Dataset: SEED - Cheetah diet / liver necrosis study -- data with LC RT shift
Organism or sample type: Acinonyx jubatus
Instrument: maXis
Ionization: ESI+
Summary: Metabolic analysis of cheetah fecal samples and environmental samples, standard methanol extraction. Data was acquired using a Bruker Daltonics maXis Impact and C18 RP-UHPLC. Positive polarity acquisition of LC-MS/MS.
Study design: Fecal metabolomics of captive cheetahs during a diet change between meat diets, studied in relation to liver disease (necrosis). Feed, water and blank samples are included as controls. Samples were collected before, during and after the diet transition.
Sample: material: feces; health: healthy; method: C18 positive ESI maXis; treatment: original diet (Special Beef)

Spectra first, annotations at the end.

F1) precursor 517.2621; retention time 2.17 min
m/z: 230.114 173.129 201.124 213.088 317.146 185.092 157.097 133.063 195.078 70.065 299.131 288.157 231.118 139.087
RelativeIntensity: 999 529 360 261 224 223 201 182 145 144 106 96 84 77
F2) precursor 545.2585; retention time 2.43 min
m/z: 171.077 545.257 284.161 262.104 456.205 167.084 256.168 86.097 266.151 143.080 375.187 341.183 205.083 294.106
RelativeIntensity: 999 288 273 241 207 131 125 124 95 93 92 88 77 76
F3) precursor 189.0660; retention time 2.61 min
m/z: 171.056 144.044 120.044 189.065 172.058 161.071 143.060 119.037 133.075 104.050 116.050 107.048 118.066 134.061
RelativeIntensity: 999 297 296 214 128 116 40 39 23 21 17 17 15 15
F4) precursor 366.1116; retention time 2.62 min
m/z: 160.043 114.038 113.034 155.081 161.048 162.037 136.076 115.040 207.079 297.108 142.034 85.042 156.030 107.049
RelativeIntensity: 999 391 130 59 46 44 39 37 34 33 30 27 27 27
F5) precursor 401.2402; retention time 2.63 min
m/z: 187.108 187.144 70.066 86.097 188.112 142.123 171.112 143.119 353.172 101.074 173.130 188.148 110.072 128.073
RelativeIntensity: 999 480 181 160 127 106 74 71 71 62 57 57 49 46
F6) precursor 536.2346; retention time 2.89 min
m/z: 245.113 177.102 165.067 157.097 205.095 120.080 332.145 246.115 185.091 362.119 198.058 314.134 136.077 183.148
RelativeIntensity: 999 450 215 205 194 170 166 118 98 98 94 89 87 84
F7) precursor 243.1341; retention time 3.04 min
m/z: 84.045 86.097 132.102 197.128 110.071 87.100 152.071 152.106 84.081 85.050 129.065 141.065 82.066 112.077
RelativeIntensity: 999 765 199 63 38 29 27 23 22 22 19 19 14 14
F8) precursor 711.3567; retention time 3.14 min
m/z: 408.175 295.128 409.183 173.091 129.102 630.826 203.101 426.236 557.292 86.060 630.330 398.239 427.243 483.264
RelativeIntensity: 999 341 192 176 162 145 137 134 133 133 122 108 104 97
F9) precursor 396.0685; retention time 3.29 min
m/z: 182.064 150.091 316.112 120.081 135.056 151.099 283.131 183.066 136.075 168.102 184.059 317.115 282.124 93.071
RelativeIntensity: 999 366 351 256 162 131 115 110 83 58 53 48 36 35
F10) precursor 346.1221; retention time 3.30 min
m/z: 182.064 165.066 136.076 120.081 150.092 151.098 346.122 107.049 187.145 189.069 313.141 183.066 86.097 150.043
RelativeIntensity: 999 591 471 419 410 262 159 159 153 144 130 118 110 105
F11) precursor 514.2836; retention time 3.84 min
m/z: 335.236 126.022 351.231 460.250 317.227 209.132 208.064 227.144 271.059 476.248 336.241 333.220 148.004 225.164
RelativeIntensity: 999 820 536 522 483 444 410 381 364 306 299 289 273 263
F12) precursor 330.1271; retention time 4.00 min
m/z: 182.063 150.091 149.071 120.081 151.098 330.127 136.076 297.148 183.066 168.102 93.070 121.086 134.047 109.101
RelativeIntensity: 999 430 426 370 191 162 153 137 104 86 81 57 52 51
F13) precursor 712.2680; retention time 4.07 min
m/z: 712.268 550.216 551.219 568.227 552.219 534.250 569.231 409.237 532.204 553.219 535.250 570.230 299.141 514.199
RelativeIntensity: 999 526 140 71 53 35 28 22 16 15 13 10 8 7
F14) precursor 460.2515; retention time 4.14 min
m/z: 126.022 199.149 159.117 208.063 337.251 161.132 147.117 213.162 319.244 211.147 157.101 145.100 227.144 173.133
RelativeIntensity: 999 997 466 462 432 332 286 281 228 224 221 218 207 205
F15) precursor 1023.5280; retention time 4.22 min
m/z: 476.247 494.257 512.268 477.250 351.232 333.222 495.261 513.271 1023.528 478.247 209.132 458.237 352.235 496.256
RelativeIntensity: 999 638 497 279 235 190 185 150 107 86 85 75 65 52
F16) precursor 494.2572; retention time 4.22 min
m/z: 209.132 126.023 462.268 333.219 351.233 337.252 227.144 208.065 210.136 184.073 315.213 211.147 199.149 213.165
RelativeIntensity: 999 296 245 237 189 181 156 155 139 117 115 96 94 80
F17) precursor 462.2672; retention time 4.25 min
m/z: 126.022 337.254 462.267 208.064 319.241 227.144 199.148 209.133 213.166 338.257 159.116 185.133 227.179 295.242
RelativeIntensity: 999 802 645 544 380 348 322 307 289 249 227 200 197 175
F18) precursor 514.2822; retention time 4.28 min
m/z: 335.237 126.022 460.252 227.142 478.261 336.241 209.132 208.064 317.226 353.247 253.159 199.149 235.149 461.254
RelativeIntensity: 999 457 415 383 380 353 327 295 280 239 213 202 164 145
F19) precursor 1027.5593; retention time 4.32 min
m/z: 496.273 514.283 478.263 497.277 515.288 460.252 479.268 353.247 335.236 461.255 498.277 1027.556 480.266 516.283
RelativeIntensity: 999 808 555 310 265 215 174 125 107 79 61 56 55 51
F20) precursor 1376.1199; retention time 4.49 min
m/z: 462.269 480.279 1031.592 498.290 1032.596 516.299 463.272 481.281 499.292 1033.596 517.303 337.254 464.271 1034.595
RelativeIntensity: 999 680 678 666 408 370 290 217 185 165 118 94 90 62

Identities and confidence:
F1 (517.2621): Likely formula C21H36N6O9 ([M+H]+, ion C21H37N6O9+). Likely class: Polypeptides.
Annotated peaks: 70.065 = C4H8N+; 139.087 = C7H11N2O+; 157.097 = C7H13N2O2+; 173.129 = C8H17N2O2+; 185.092 = C8H13N2O3+; 201.124 = C9H17N2O3+; 230.114 = C9H16N3O4+; 299.131 = C7H19N6O7+; 317.146 = C12H21N4O6+
F2 (545.2585): Likely formula C22H36N6O10 ([M+H]+, ion C22H37N6O10+). Likely class: Polypeptides.
Annotated peaks: 86.097 = C5H12N+; 171.077 = C7H11N2O3+; 262.104 = C9H16N3O6+; 284.161 = C13H22N3O4+; 341.183 = C15H25N4O5+; 375.187 = C15H27N4O7+; 545.257 = C22H37N6O10+ (precursor)
F3 (189.0660): Composition C10H9N2O2+; not identified further.
Annotated peaks: 120.044 = C7H6NO+; 144.044 = C9H6NO+; 161.071 = C9H9N2O+; 171.056 = C10H7N2O+; 189.065 = C10H9N2O2+ (precursor)
F4 (366.1116): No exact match. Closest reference: Phenethicillin, CC(Oc1ccccc1)C(=O)NC1C(=O)N2C1SC(C)(C)C2C(=O)O ([M+H]+ 365.1166), shifted by +0.9952 (+N -CH). (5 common, 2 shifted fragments) Formula C16H19N3O5S, [M+H]+. The link is tentative.
Annotated peaks: 113.034 = C4H5N2O2+; 114.038 = C5H8NS+; 160.043 = C6H10NO2S+; 162.037 = C9H8NS+; 207.079 = C7H15N2O3S+
F5 (401.2402): Likely formula C18H32N4O6 ([M+H]+, ion C18H33N4O6+). Likely class: Polypeptides.
Annotated peaks: 70.066 = C4H8N+; 86.097 = C5H12N+; 110.072 = C5H8N3+; 142.123 = C8H16NO+; 143.119 = C7H15N2O+; 187.108 = C8H15N2O3+; 187.144 = C9H19N2O2+
Chance of each structure for C18H32N4O6 [M+H]+: CCC(C)C(NC(=O)C(N)C(C)O)C(=O)N1CCCC1C(=O)NC(C)C(=O)O (in silico) 0.08; CC(C)CC(NC(=O)C(N)C(C)O)C(=O)N1CCCC1C(=O)NC(C)C(=O)O (in silico) 0.06; not listed 0.86
F6 (536.2346): Likely formula C24H33N5O9 ([M+H]+, ion C24H34N5O9+).
Annotated peaks: 120.080 = C8H10N+; 136.077 = C8H10NO+; 157.097 = C7H13N2O2+; 177.102 = C10H13N2O+; 245.113 = C10H17N2O5+; 314.134 = C13H20N3O6+; 332.145 = C13H22N3O7+; 362.119 = C13H20N3O9+
Chance of each structure for C24H33N5O9 [M+H]+: NCC(=O)NC(Cc1ccccc1)C(=O)NC(CO)C(=O)N1CCCC1C(=O)NC(CCC(=O)O)C(=O)O (in silico) 0.22; not listed 0.78
F7 (243.1341): Composition C11H19N2O4+; not identified further. Likely class: Carboxylic acids and derivatives.
Annotated peaks: 84.045 = C4H6NO+; 86.097 = C5H12N+; 132.102 = C6H14NO2+; 197.128 = C10H17N2O2+
F8 (711.3567): Level 4: C39H44F2N8O3 | [M+H]+.
Annotated peaks: 86.060 = C4H8NO+; 129.102 = C6H13N2O+; 295.128 = C20H17F2+; 398.239 = C24H30F2N3+
F9 (396.0685): Likely formula C16H17N3O5S2 ([M+H]+, ion C16H18N3O5S2+).
Annotated peaks: 120.081 = C8H10N+; 135.056 = C7H7N2O+; 136.075 = C8H10NO+; 150.091 = C9H12NO+; 151.099 = C9H13NO+•; 168.102 = C9H14NO2+; 182.064 = C9H12NOS+; 283.131 = C16H17N3O2+•; 316.112 = C16H18N3O2S+
Chance of each structure for C16H17N3O5S2 [M+H]+: COc1c(C)cnc(CSc2nc3ccc(OS(=O)(=O)O)cc3[nH]2)c1C (in silico) 0.22; not listed 0.78
F10 (346.1221): Likely formula C17H19N3O3S ([M+H]+, ion C17H20N3O3S+). Likely class: Benzimidazoles.
Annotated peaks: 86.097 = C5H12N+; 107.049 = C7H7O+; 120.081 = C8H10N+; 136.076 = C8H10NO+; 150.043 = C7H6N2O2+•; 150.092 = C9H12NO+; 165.066 = C8H9N2O2+; 182.064 = C9H12NOS+; 313.141 = C17H19N3O3+•; 346.122 = C17H20N3O3S+ (precursor)
Chance of each structure for C17H19N3O3S [M+H]+: COc1cc2[nH]c(SCc3ncc(C)c(OC)c3C)nc2cc1O (in silico) 0.08; COc1ccc2c(c1)N=C(SCc1ncc(C)c(OC)c1C)[NH+]2[O-] 0.06; COc1ccc2nc(SCc3ncc(C)c(OC)c3C)[nH]c2c1O (in silico) 0.03; not listed 0.83
F11 (514.2836): Level 3: C26H43NO7S | [M+H]+ | C12C(O)CC3CC(=O)CCC3(C)C1CC(O)C1(C)C(C(C)CCC(=O)NCCS(=O)(=O)O)CCC21 or isomer.
Annotated peaks: 126.022 = C2H8NO3S+; 208.064 = C7H14NO4S+; 209.132 = C16H17+; 225.164 = C17H21+; 227.144 = C16H19O+; 317.227 = C24H29+; 335.236 = C24H31O+
F12 (330.1271): [M+H]+ of Ufiprazole (C17H19N3O2S); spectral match. [nH]1c(SCc2ncc(C)c(OC)c2C)nc2ccc(OC)cc12. Compound class: Organoheterocyclic compounds / Benzimidazoles.
Annotated peaks: 93.070 = C7H9+; 120.081 = C8H10N+; 136.076 = C8H10NO+ from *c1ncc(C)c(OC)c1C; 149.071 = C8H9N2O+ from *c1nc2ccc(OC)cc2[nH]1; 150.091 = C9H12NO+ from *Cc1ncc(C)c(OC)c1C; 168.102 = C9H14NO2+; 182.063 = C9H12NOS+ from *SCc1ncc(C)c(OC)c1C; 297.148 = C17H19N3O2+•; 330.127 = C17H20N3O2S+ (precursor)
F13 (712.2680): No annotation.
F14 (460.2515): Composition C26H38NO4S+; not identified further. Another ion of the same compound would help confirm this.
Annotated peaks: 126.022 = C2H8NO3S+; 147.117 = C11H15+; 157.101 = C12H13+; 159.117 = C12H15+; 161.132 = C12H17+; 173.133 = C13H17+; 199.149 = C15H19+; 208.063 = C7H14NO4S+; 227.144 = C16H19O+; 337.251 = C24H33O+
F15 (1023.5280): Composition C52H83N2O14S2+; not identified further. Likely class: Steroids and steroid derivatives. Another ion of the same compound would help confirm this.
Annotated peaks: 476.247 = C26H38NO5S+; 1023.528 = C52H83N2O14S2+ (precursor)
F16 (494.2572): Composition C26H40NO6S+; not identified further. Likely class: Steroids and steroid derivatives.
Annotated peaks: 126.023 = C2H8NO3S+; 184.073 = C9H12O4+•; 199.149 = C15H19+; 209.132 = C16H17+; 213.165 = C16H21+; 227.144 = C16H19O+; 337.252 = C24H33O+; 351.233 = C24H31O2+
F17 (462.2672): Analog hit: Taurodeoxycholic acid | CC(CCC(=O)NCCS(=O)(=O)O)C1CCC2C3CCC4CC(O)CCC4(C)C3CC(O)C12C | [M+H-2H2O]+ | delta -2.0157 | -H2. (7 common, 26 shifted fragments) Ion formula C26H40NO4S+. Treat the relationship as a lead only. Possibly an in-source product of F16.
Annotated peaks: 126.022 = C2H8NO3S+; 159.116 = C12H15+; 185.133 = C14H17+; 199.148 = C15H19+; 208.064 = C7H14NO4S+; 209.133 = C16H17+; 227.179 = C17H23+; 319.241 = C24H31+; 337.254 = C24H33O+; 462.267 = C26H40NO4S+ (precursor)
F18 (514.2822): Composition C26H44NO7S+; not identified further. Likely class: Steroids and steroid derivatives.
Annotated peaks: 126.022 = C2H8NO3S+; 199.149 = C15H19+; 208.064 = C7H14NO4S+; 209.132 = C16H17+; 227.142 = C16H19O+; 235.149 = C18H19+; 253.159 = C18H21O+; 317.226 = C24H29+; 335.237 = C24H31O+; 353.247 = C24H33O2+; 460.252 = C26H38NO4S+; 478.261 = C26H40NO5S+
F19 (1027.5593): Composition C52H87N2O14S2+; not identified further. Likely class: Steroids and steroid derivatives.
Annotated peaks: 460.252 = C26H38NO4S+; 1027.556 = C52H87N2O14S2+ (precursor)
F20 (1376.1199): Unknown.
